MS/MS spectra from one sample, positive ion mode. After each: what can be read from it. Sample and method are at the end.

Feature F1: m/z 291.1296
291.129 (100) = C10H19N4O6+ precursor
175.119 (58) = C6H15N4O2+ (C4H4O4 lost)
70.066 (45) = C4H8N+
245.034 (30)
116.071 (26) = C5H10NO2+ (C5H9N3O4 lost)
194.022 (24)
176.011 (16)
199.029 (16)
232.082 (15) = C9H14NO6+ (CH5N3 lost)
112.087 (15) = C5H10N3+ (C5H9NO6 lost)
115.087 (13) = C5H11N2O+ (C5H8N2O5 lost)
158.093 (13) = C6H12N3O2+ (C4H7NO4 lost)
185.014 (13)
201.054 (11) = C10H7N3O2+•
134.003 (10)
231.018 (9)
132.032 (9) = C7H4N2O+•
96.024 (8)
88.039 (8) = C3H6NO2+
148.018 (7)
71.050 (6) = C4H7O+
173.049 (6)
245.125 (6) = C9H17N4O4+ (CH2O2 lost)
274.024 (6)
213.087 (5) = C9H13N2O4+ (CH6N2O2 lost)
186.076 (5) = C8H12NO4+ (C2H7N3O2 lost)
159.035 (5)
130.050 (5) = C5H8NO3+ (C5H11N3O3 lost)
Interpretation: C10H19N4O6+; most likely C10H18N4O6 as [M+H]+. No structure assigned. Likely class: Carboxylic acids and derivatives. Confidence 0.95. Eluted at 86 s.
Chance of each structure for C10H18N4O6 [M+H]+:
  N=C(N)NCCCC(NC(=O)CC(O)C(=O)O)C(=O)O, p=0.11
  Argininosuccinic acid, N=C(NCCCC(N)C(=O)O)NC(CC(=O)O)C(=O)O, p=0.06
  none of these, p=0.83

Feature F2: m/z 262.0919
180.066 (100) = C9H10NO3+ (CH6O4 lost)
97.028 (72) = C5H5O2+ (C5H11NO5 lost)
226.071 (57) = C10H12NO5+ (2 H2O lost)
262.092 (52) = C10H16NO7+ precursor
84.045 (49) = C4H6NO+ (C6H10O6 lost)
81.034 (48) = C5H5O+ (C5H11NO6 lost)
244.082 (41) = C10H14NO6+ (H2O lost)
216.087 (38) = C9H14NO5+ (CH2O2 lost)
131.058 (38)
130.050 (30) = C5H8NO3+ (C5H8O4 lost)
87.032 (30)
134.060 (26) = C8H8NO+ (C2H8O6 lost)
162.055 (23) = C9H8NO2+ (CH8O5 lost)
85.029 (23) = C4H5O2+ (C6H11NO5 lost)
216.122 (19)
114.055 (19) = C5H8NO2+ (C5H8O5 lost)
198.076 (16) = C9H12NO4+ (CH2O2 + H2O lost)
102.055 (16) = C4H8NO2+ (C6H8O5 lost)
208.061 (14) = C10H10NO4+ (3 H2O lost)
244.117 (13)
96.045 (11) = C5H6NO+ (C5H10O6 lost)
152.071 (11) = C8H10NO2+ (C2H6O5 lost)
98.060 (10) = C5H8NO+ (C5H8O6 lost)
126.055 (8) = C6H8NO2+ (C4H8O5 lost)
88.040 (8) = C3H6NO2+ (C7H10O5 lost)
198.112 (8)
142.050 (8) = C6H8NO3+ (C4H8O4 lost)
72.081 (7) = C4H10N+ (C6H6O7 lost)
Interpretation: Composition C10H16NO7+; not identified further. Confidence 0.94. Eluted at 86 s.

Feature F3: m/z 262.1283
262.128 (100) = C11H20NO6+ precursor
216.123 (85) = C10H18NO4+ (CH2O2 lost)
244.118 (68) = C11H18NO5+ (H2O lost)
133.061 (54)
72.081 (42) = C4H10N+ (C7H10O6 lost)
84.045 (31) = C4H6NO+ (C7H14O5 lost)
198.113 (30) = C10H16NO3+ (CH2O2 + H2O lost)
84.081 (29) = C5H10N+ (C6H10O6 lost)
87.055 (25)
118.086 (24) = C5H12NO2+ (C6H8O4 lost)
97.029 (17) = C5H5O2+ (C6H15NO4 lost)
130.050 (17) = C5H8NO3+ (C6H12O3 lost)
130.086 (16) = C6H12NO2+ (C5H8O4 lost)
127.039 (15) = C6H7O3+ (C5H13NO3 lost)
172.097 (12) = C8H14NO3+ (C3H6O3 lost)
234.133 (12) = C10H20NO5+ (CO lost)
112.039 (12) = C5H6NO2+ (C6H14O4 lost)
102.091 (12) = C5H12NO+ (C6H8O5 lost)
87.032 (11)
85.029 (10) = C4H5O2+ (C7H15NO4 lost)
143.058 (9)
114.091 (8) = C6H12NO+ (C5H8O5 lost)
196.096 (8) = C10H14NO3+ (CH6O3 lost)
150.091 (8) = C9H12NO+ (C2H8O5 lost)
161.068 (7)
147.076 (6)
154.086 (5) = C8H12NO2+ (C3H8O4 lost)
74.024 (5) = C2H4NO2+ (C9H16O4 lost)
Interpretation: Composition C11H20NO6+; not identified further. Confidence 1.00. Eluted at 96 s.
Chance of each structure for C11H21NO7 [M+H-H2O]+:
  N-(1-Deoxy-1-fructosyl)valine, CC(C)C(NCC1(O)OC(CO)C(O)C1O)C(=O)O, p=0.15
  CC(C)C(NCC(=O)C(O)C(O)C(O)CO)C(=O)O, p=0.10
  N-(1-deoxy-fructopyranos-1-yl)-valine betaine, CC(C)C(NCC1(O)OCC(O)C(O)C1O)C(=O)O, p=0.04
  none of these, p=0.71

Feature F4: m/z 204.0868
204.087 (100) = C8H14NO5+ precursor
158.081 (66) = C7H12NO3+ (CH2O2 lost)
114.055 (62) = C5H8NO2+ (C3H6O3 lost)
70.065 (42) = C4H8N+ (C4H6O5 lost)
103.039 (28) = C4H7O3+ (C4H7NO2 lost)
138.055 (17) = C7H8NO2+ (CH6O3 lost)
84.045 (17) = C4H6NO+ (C4H8O4 lost)
126.055 (15) = C6H8NO2+ (C2H6O3 lost)
144.066 (13) = C6H10NO3+ (C2H4O2 lost)
85.029 (10) = C4H5O2+ (C4H9NO3 lost)
102.055 (7) = C4H8NO2+ (C4H6O3 lost)
186.076 (6) = C8H12NO4+ (H2O lost)
86.060 (6) = C4H8NO+ (C4H6O4 lost)
96.044 (6) = C5H6NO+ (C3H8O4 lost)
97.028 (5) = C5H5O2+ (C3H9NO3 lost)
168.066 (3) = C8H10NO3+ (2 H2O lost)
84.081 (3)
83.049 (3)
98.060 (3)
73.029 (2)
100.039 (2)
112.112 (2)
129.138 (2)
121.028 (2)
132.066 (2)
186.112 (2)
110.060 (2)
169.034 (2)
Interpretation: Composition C8H14NO5+; not identified further. Confidence 1.00. Eluted at 104 s.
Chance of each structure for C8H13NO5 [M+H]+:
  1-(3-carboxy-3-hydroxypropyl)azetidine-2-carboxylic acid, O=C(O)C(O)CCN1CCC1C(=O)O, p=0.36
  none of these, p=0.64

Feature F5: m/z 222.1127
222.113 (100) = C12H16NO3+ precursor
119.049 (72) = C8H7O+ (C4H9NO2 lost)
178.123 (50) = C11H16NO+ (CO2 lost)
91.054 (44) = C7H7+ (C5H9NO3 lost)
135.044 (38) = C8H7O2+ (C4H9NO lost)
163.039 (16) = C9H7O3+ (C3H9N lost)
118.041 (13) = C8H6O+•
107.049 (8) = C7H7O+ (C5H9NO2 lost)
121.065 (2)
Interpretation: Composition C12H16NO3+; not identified further. Confidence 1.00. Eluted at 97 s.

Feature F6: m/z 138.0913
121.065 (100) = C8H9O+ (NH3 lost)
93.070 (11) = C7H9+ (CH3NO lost)
103.054 (6) = C8H7+ (H2O + NH3 lost)
91.054 (5) = C7H7+ (CH5NO lost)
95.049 (4)
138.091 (2) = C8H12NO+ precursor
Interpretation: Composition C8H12NO+; not identified further. Confidence 1.00. Eluted at 103 s.

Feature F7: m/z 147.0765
84.045 (100) = C4H6NO+ (CH5NO2 lost)
130.050 (31) = C5H8NO3+ (NH3 lost)
102.055 (19) = C4H8NO2+ (CH3NO lost)
72.081 (2)
85.029 (2) = C4H5O2+ (CH6N2O lost)
Interpretation: Putatively Glutamine (C5H10N2O3, [M+H]+): N=C(O)CCC(N)C(=O)O. Eluted at 83 s.

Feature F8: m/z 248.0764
166.050 (100) = C8H8NO3+ (CH6O4 lost)
230.066 (85) = C9H12NO6+ (H2O lost)
122.060 (62) = C7H8NO+ (C2H6O6 lost)
212.056 (52) = C9H10NO5+ (2 H2O lost)
131.058 (46)
248.075 (39) = C9H14NO7+ precursor
87.032 (32)
202.071 (28) = C8H12NO5+ (CH2O2 lost)
168.066 (27) = C8H10NO3+ (CH4O4 lost)
230.138 (26)
142.050 (22) = C6H8NO3+ (C3H6O4 lost)
88.039 (20) = C3H6NO2+ (C6H8O5 lost)
148.039 (20) = C8H6NO2+ (CH8O5 lost)
194.045 (19) = C9H8NO4+ (3 H2O lost)
188.056 (18) = C7H10NO5+ (C2H4O2 lost)
184.061 (17) = C8H10NO4+ (CH2O2 + H2O lost)
96.044 (14) = C5H6NO+ (C4H8O6 lost)
85.029 (13) = C4H5O2+ (C5H9NO5 lost)
120.044 (13) = C7H6NO+ (C2H8O6 lost)
152.034 (13) = C7H6NO3+ (C2H8O4 lost)
81.034 (12) = C5H5O+ (C4H9NO6 lost)
94.065 (12) = C6H8N+ (C3H6O7 lost)
79.054 (12) = C6H7+ (C3H7NO7 lost)
134.045 (11) = C4H8NO4+ (C5H6O3 lost)
124.040 (11) = C6H6NO2+ (C3H8O5 lost)
97.029 (10) = C5H5O2+ (C4H9NO5 lost)
128.034 (10) = C5H6NO3+ (C4H8O4 lost)
100.039 (9) = C4H6NO2+ (C5H8O5 lost)
Interpretation: C9H14NO7+; most likely C9H13NO7 as [M+H]+. No structure assigned. Confidence 0.73. Eluted at 98 s.

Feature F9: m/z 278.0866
260.076 (100) = C10H14NO7+ (H2O lost)
212.055 (69) = C9H10NO5+ (CH6O3 lost)
134.045 (63) = C4H8NO4+ (C6H8O4 lost)
278.088 (58) = C10H16NO8+ precursor
97.028 (56) = C5H5O2+ (C5H11NO6 lost)
84.045 (38) = C4H6NO+ (C6H10O7 lost)
194.045 (36) = C9H8NO4+ (CH8O4 lost)
88.039 (36) = C3H6NO2+ (C7H10O6 lost)
130.050 (34) = C5H8NO3+ (C5H8O5 lost)
143.058 (32)
146.045 (32) = C5H8NO4+ (C5H8O4 lost)
112.039 (32) = C5H6NO2+ (C5H10O6 lost)
128.034 (31) = C5H6NO3+ (C5H10O5 lost)
166.050 (29) = C8H8NO3+ (C2H8O5 lost)
127.039 (26) = C6H7O3+ (C4H9NO5 lost)
154.050 (24) = C7H8NO3+ (C3H8O5 lost)
132.055 (21)
100.039 (21) = C4H6NO2+ (C6H10O6 lost)
122.060 (17) = C7H8NO+ (C3H8O7 lost)
116.034 (15) = C4H6NO3+ (C6H10O5 lost)
85.029 (15) = C4H5O2+ (C6H11NO6 lost)
232.082 (15) = C9H14NO6+ (CH2O2 lost)
147.076 (14)
161.068 (13)
149.081 (13) = C6H13O4+ (C4H3NO4 lost)
214.071 (12) = C9H12NO5+ (CH2O2 + H2O lost)
200.055 (12) = C8H10NO5+ (C2H6O3 lost)
87.032 (12)
Interpretation: Composition C10H16NO8+; not identified further. Likely class: Carboxylic acids and derivatives. Confidence 0.98. Eluted at 95 s.

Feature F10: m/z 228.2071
140.107 (100) = C8H14NO+ (C4H12N2 lost)
72.081 (47) = C4H10N+ (C8H16N2O lost)
83.049 (24) = C5H7O+ (C7H19N3 lost)
228.208 (23) = C12H26N3O+ precursor
211.181 (16) = C12H23N2O+ (NH3 lost)
157.133 (9) = C8H17N2O+ (C4H9N lost)
112.076 (4) = C6H10NO+ (C6H16N2 lost)
Interpretation: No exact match. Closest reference: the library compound, CCCC(=O)NCCCCNCCCN ([M+H]+ 216.2070), shifted by +12.0000 (+C). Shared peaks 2, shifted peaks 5. That gives C12H25N3O ([M+H]+). The formula is firmer than the structure. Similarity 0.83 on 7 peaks. Eluted at 99 s.

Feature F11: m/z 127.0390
127.039 (100) = C6H7O3+ precursor
109.029 (41) = C6H5O2+ (H2O lost)
81.034 (29) = C5H5O+ (CH2O2 lost)
99.044 (20) = C5H7O2+ (CO lost)
71.049 (13) = C4H7O+ (C2O2 lost)
85.028 (3) = C4H5O2+ (C2H2O lost)
104.013 (3)
83.013 (3) = C4H3O2+ (C2H4O lost)
97.029 (2)
83.049 (2)
113.018 (2)
83.007 (2)
116.986 (1)
110.024 (1)
84.992 (1) = C3HO3+ (C3H6 lost)
105.003 (1)
95.007 (1)
81.070 (1)
98.975 (1)
Interpretation: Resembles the [M+H]+ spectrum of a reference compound (Cc1cc(O)c(C)o1, m/z 113.0597); the precursor differs by +O -H2. (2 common, 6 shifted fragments) Formula C6H6O3, [M+H]+. The link is tentative. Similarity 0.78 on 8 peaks. Co-elutes with F9, which gives this ion as a fragment: possibly formed in the source. Eluted at 97 s.

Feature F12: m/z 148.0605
84.045 (100) = C4H6NO+ (CH2O2 + H2O lost)
102.055 (25) = C4H8NO2+ (CH2O2 lost)
130.050 (18) = C5H8NO3+ (H2O lost)
130.029 (5)
125.961 (5)
148.061 (4) = C5H10NO4+ precursor
85.048 (4)
107.950 (3)
97.008 (3)
131.053 (3)
130.967 (2)
85.029 (2) = C4H5O2+ (CH5NO2 lost)
Interpretation: [M+H]+ of glutamic acid (C5H9NO4); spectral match. NC(CCC(=O)O)C(=O)O. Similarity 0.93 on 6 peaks. Eluted at 95 s.

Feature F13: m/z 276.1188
130.050 (100) = C5H8NO3+ (C5H10N2O3 lost)
84.045 (69) = C4H6NO+ (C6H12N2O5 lost)
147.076 (55) = C5H11N2O3+ (C5H7NO3 lost)
101.071 (10) = C4H9N2O+ (C6H9NO5 lost)
276.119 (6) = C10H18N3O6+ precursor
168.066 (6) = C8H10NO3+ (C2H8N2O3 lost)
102.055 (4) = C4H8NO2+ (C6H10N2O4 lost)
213.087 (3) = C9H13N2O4+ (CH5NO2 lost)
259.093 (2) = C10H15N2O6+ (NH3 lost)
196.060 (2) = C9H10NO4+ (CH8N2O2 lost)
241.083 (2) = C10H13N2O5+ (H2O + NH3 lost)
Interpretation: Putatively gamma-Glutamylglutamine (C10H17N3O6, [M+H]+): NC(=O)CCC(NC(=O)CCC(N)C(=O)O)C(=O)O Ambiguous: Glu-Gln (NC(=O)CCC(NC(=O)C(N)CCC(=O)O)C(=O)O) fits too. Eluted at 96 s.

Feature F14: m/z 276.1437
230.139 (100) = C11H20NO4+ (CH2O2 lost)
276.144 (99) = C12H22NO6+ precursor
258.134 (84) = C12H20NO5+ (H2O lost)
130.050 (75) = C5H8NO3+ (C7H14O3 lost)
86.097 (66) = C5H12N+ (C7H10O6 lost)
84.045 (54) = C4H6NO+ (C8H16O5 lost)
147.077 (45)
212.128 (29) = C11H18NO3+ (CH2O2 + H2O lost)
132.102 (29) = C6H14NO2+ (C6H8O4 lost)
97.028 (28) = C5H5O2+ (C7H17NO4 lost)
88.039 (21) = C3H6NO2+ (C9H16O4 lost)
173.961 (19)
98.096 (17) = C6H12N+ (C6H10O6 lost)
87.032 (17)
127.039 (16) = C6H7O3+ (C6H15NO3 lost)
144.102 (16) = C7H14NO2+ (C5H8O4 lost)
84.081 (15) = C5H10N+ (C7H12O6 lost)
112.039 (14) = C5H6NO2+ (C7H16O4 lost)
248.150 (14) = C11H22NO5+ (CO lost)
161.068 (13)
85.029 (12) = C4H5O2+ (C8H17NO4 lost)
143.058 (12)
169.966 (11)
131.951 (11)
128.107 (10) = C7H14NO+ (C5H8O5 lost)
144.959 (10)
149.961 (8)
161.961 (8)
Interpretation: Composition C12H22NO6+; not identified further. Likely class: Carboxylic acids and derivatives. Confidence 0.98. Eluted at 76 s.

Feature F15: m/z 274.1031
199.071 (100) = C8H11N2O4+ (C2H5NO2 lost)
169.061 (71) = C7H9N2O3+ (C3H7NO3 lost)
274.103 (43) = C10H16N3O6+ precursor
125.071 (37) = C6H9N2O+ (C4H7NO5 lost)
171.076 (28) = C7H11N2O3+ (C3H5NO3 lost)
181.061 (12) = C8H9N2O3+ (C2H7NO3 lost)
153.066 (10) = C7H9N2O2+ (C3H7NO4 lost)
145.061 (7) = C5H9N2O3+ (C5H7NO3 lost)
107.060 (5) = C6H7N2+ (C4H9NO6 lost)
70.029 (4)
135.055 (4)
123.055 (4)
108.044 (3)
228.098 (3)
95.060 (3)
141.066 (2)
Interpretation: C10H16N3O6+; most likely C10H15N3O6 as [M+H]+. No structure assigned. Confidence 0.86. Eluted at 92 s.

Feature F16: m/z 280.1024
262.092 (100) = C10H16NO7+ (H2O lost)
180.066 (75) = C9H10NO3+ (CH8O5 lost)
244.082 (55) = C10H14NO6+ (2 H2O lost)
97.028 (52) = C5H5O2+ (C5H13NO6 lost)
226.071 (49) = C10H12NO5+ (3 H2O lost)
84.045 (37) = C4H6NO+ (C6H12O7 lost)
81.034 (33) = C5H5O+ (C5H13NO7 lost)
216.087 (31) = C9H14NO5+ (CH2O2 + H2O lost)
131.058 (25)
130.050 (22) = C5H8NO3+ (C5H10O5 lost)
134.060 (18) = C8H8NO+ (C2H10O7 lost)
262.128 (18)
162.055 (16) = C9H8NO2+ (CH10O6 lost)
114.055 (16) = C5H8NO2+ (C5H10O6 lost)
87.032 (15)
198.076 (15) = C9H12NO4+ (CH6O4 lost)
85.029 (15) = C4H5O2+ (C6H13NO6 lost)
102.055 (13) = C4H8NO2+ (C6H10O6 lost)
126.055 (11) = C6H8NO2+ (C4H10O6 lost)
138.055 (11) = C7H8NO2+ (C3H10O6 lost)
234.097 (10) = C9H16NO6+ (CH2O2 lost)
208.061 (10) = C10H10NO4+ (H8O4 lost)
216.122 (10)
206.082 (9)
148.061 (9) = C5H10NO4+ (C5H8O4 lost)
244.118 (8)
98.060 (8) = C5H8NO+ (C5H10O7 lost)
218.066 (8) = C8H12NO6+ (C2H6O2 lost)
Interpretation: C10H18NO8+; most likely C10H17NO8 as [M+H]+. No structure assigned. Confidence 0.98. Eluted at 87 s.
Chance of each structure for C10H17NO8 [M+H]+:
  O=C(O)CCC(NCC1(O)OCC(O)C1O)C(=O)O (in silico), p=0.07
  O=C(O)CCC(NCC(=O)C(O)C(O)CO)C(=O)O (in silico), p=0.04
  NC(CCC(=O)O)C(=O)OCC1OC(O)C(O)C1O, p=0.04
  none of these, p=0.85

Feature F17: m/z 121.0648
121.065 (100) = C8H9O+ precursor
103.054 (47) = C8H7+ (H2O lost)
93.070 (46) = C7H9+ (CO lost)
91.054 (35) = C7H7+ (CH2O lost)
95.049 (26) = C6H7O+ (C2H2 lost)
105.045 (3)
77.039 (3) = C6H5+ (C2H4O lost)
93.045 (2)
Interpretation: Composition C8H9O+; not identified further. Confidence 1.00. Eluted at 103 s.

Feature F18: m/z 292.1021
97.028 (100) = C5H5O2+ (C6H13NO6 lost)
226.071 (92) = C10H12NO5+ (CH6O3 lost)
292.102 (80) = C11H18NO8+ precursor
84.045 (72) = C4H6NO+
274.092 (69) = C11H16NO7+ (H2O lost)
148.061 (52) = C5H10NO4+ (C6H8O4 lost)
130.050 (49) = C5H8NO3+ (C6H10O5 lost)
114.055 (40) = C5H8NO2+ (C6H10O6 lost)
208.061 (36) = C10H10NO4+ (CH8O4 lost)
246.097 (32) = C10H16NO6+ (CH2O2 lost)
85.029 (27) = C4H5O2+
127.039 (24) = C6H7O3+ (C5H11NO5 lost)
102.055 (24) = C4H8NO2+ (C7H10O6 lost)
160.061 (23) = C6H10NO4+ (C5H8O4 lost)
142.050 (22) = C6H8NO3+ (C5H10O5 lost)
134.060 (22) = C8H8NO+ (C3H10O7 lost)
162.055 (20) = C9H8NO2+ (C2H10O6 lost)
180.066 (20) = C9H10NO3+ (C2H8O5 lost)
87.032 (18)
112.039 (15) = C5H6NO2+ (C6H12O6 lost)
161.068 (14)
143.058 (13)
96.044 (13) = C5H6NO+ (C6H12O7 lost)
126.055 (13) = C6H8NO2+ (C5H10O6 lost)
228.087 (12) = C10H14NO5+ (CH2O2 + H2O lost)
192.065 (10) = C10H10NO3+ (CH8O5 lost)
210.076 (10) = C10H12NO4+ (CH6O4 lost)
256.082 (9) = C11H14NO6+ (2 H2O lost)
Interpretation: Composition C11H18NO8+; not identified further. Likely class: Carboxylic acids and derivatives. Confidence 1.00. Eluted at 85 s.

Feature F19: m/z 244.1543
186.113 (100) = C9H16NO3+ (C3H6O lost)
244.154 (36) = C12H22NO4+ precursor
84.081 (24) = C5H10N+ (C7H12O4 lost)
126.091 (7) = C7H12NO+ (C5H10O3 lost)
115.087 (3)
82.065 (3)
168.102 (3)
70.065 (2)
140.107 (2)
Interpretation: Composition C12H22NO4+; not identified further. Confidence 1.00. Eluted at 102 s.

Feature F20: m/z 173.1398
114.091 (100) = C6H12NO+ from *CCCCNC(C)=O
173.140 (47) = C7H17N4O+ precursor
156.113 (44) = C7H14N3O+ (NH3 lost)
113.107 (39) = C6H13N2+ (CH4N2O lost)
115.087 (14) = C5H11N2O+ (C2H6N2 lost)
72.081 (11)
131.118 (6) = C6H15N2O+ (CH2N2 lost)
72.045 (5)
Interpretation: [M+H]+ of Acetylagmatine (C7H16N4O); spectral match. CC(=O)NCCCCN=C(N)N. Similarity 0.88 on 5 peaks. Eluted at 101 s.

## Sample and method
Organism or sample type: Solanum lycopersicum
Mass spectrometer: Q Exactive
Time: 1 days post planting
Method: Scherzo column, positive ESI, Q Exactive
Material: Seedling
Extract: methanol-water (1:1)
Data set: Tomato Endophyte Positive Mode
Repository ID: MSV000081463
